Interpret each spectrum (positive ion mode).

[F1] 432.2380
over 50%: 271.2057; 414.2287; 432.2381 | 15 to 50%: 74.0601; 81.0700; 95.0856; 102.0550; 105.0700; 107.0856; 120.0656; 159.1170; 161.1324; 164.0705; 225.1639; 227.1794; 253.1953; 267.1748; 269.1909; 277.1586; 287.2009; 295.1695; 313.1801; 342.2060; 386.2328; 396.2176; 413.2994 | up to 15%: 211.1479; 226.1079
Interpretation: Ion formula C24H34NO6+; adduct and structure open. Estimated probability 1.00. RT = 305 s.
Annotated peaks: m/z 74.0601 C3H8NO+ | m/z 81.0700 C6H9+ | m/z 95.0856 C7H11+ | m/z 102.0550 C4H8NO2+ | m/z 105.0700 C8H9+ | m/z 107.0856 C8H11+ | m/z 120.0656 C4H10NO3+ | m/z 159.1170 C12H15+ | m/z 161.1324 C12H17+ | m/z 164.0705 C9H10NO2+ | m/z 211.1479 C16H19+ | m/z 225.1639 C17H21+ | m/z 226.1079 C11H16NO4+ | m/z 227.1794 C17H23+ | m/z 253.1953 C19H25+ | m/z 267.1748 C19H23O+ | m/z 269.1909 C19H25O+ | m/z 271.2057 C19H27O+ | m/z 287.2009 C19H27O2+ | m/z 295.1695 C20H23O2+ | m/z 313.1801 C20H25O3+ | m/z 342.2060 C21H28NO3+ (loss of C3H6O3) | m/z 386.2328 C23H32NO4+ (loss of CH2O2) | m/z 396.2176 C24H30NO4+ (loss of 2 H2O) | m/z 414.2287 C24H32NO5+ (loss of H2O) | m/z 432.2381 C24H34NO6+ (precursor)

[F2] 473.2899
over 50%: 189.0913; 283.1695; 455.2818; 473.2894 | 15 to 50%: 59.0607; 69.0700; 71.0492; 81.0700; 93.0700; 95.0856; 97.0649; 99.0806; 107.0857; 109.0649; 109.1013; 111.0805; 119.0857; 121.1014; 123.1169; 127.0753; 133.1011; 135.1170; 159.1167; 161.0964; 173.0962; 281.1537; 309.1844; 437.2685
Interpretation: Ion formula C28H41O6+; adduct and structure open. Estimated probability 0.98. RT = 306 s.
Annotated peaks: m/z 69.0700 C5H9+ | m/z 71.0492 C4H7O+ | m/z 81.0700 C6H9+ | m/z 93.0700 C7H9+ | m/z 95.0856 C7H11+ | m/z 97.0649 C6H9O+ | m/z 99.0806 C6H11O+ | m/z 107.0857 C8H11+ | m/z 109.0649 C7H9O+ | m/z 109.1013 C8H13+ | m/z 111.0805 C7H11O+ | m/z 119.0857 C9H11+ | m/z 123.1169 C9H15+ | m/z 127.0753 C7H11O2+ | m/z 133.1011 C10H13+ | m/z 135.1170 C10H15+ | m/z 159.1167 C12H15+ | m/z 161.0964 C11H13O+ | m/z 173.0962 C12H13O+ | m/z 189.0913 C12H13O2+ | m/z 281.1537 C19H21O2+ | m/z 283.1695 C19H23O2+ | m/z 309.1844 C21H25O2+ | m/z 437.2685 C28H37O4+ (loss of 2 H2O) | m/z 473.2894 C28H41O6+ (precursor)

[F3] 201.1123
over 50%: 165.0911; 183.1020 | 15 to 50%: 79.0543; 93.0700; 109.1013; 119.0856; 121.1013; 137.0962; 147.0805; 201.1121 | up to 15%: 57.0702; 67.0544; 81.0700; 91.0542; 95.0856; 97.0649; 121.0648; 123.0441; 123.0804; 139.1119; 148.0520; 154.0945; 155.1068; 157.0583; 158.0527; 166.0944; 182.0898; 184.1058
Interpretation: Ion formula C10H17O4+; adduct and structure open. Estimated probability 1.00. RT = 306 s.
Annotated peaks: m/z 57.0702 C4H9+ | m/z 67.0544 C5H7+ | m/z 79.0543 C6H7+ | m/z 81.0700 C6H9+ | m/z 91.0542 C7H7+ | m/z 93.0700 C7H9+ | m/z 95.0856 C7H11+ | m/z 97.0649 C6H9O+ | m/z 109.1013 C8H13+ (loss of C2H4O4) | m/z 119.0856 C9H11+ (loss of CH6O4) | m/z 121.0648 C8H9O+ (loss of C2H8O3) | m/z 123.0441 C7H7O2+ (loss of C3H10O2) | m/z 123.0804 C8H11O+ (loss of C2H6O3) | m/z 137.0962 C9H13O+ (loss of CH2O2 + H2O) | m/z 139.1119 C9H15O+ (loss of CH2O3) | m/z 147.0805 C10H11O+ (loss of 3 H2O) | m/z 155.1068 C9H15O2+ (loss of CH2O2) | m/z 165.0911 C10H13O2+ (loss of 2 H2O) | m/z 183.1020 C10H15O3+ (loss of H2O) | m/z 201.1121 C10H17O4+ (precursor)

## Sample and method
Sample origin: Alternaria
MS platform: Q Exactive
Run details: material: fungal culture extract; method: C18 reverse phase, positive ESI, Q Exactive; time: 3 weeks; extract: ethyl acetate
Title: Chemical and Genetic Fungal Diversity
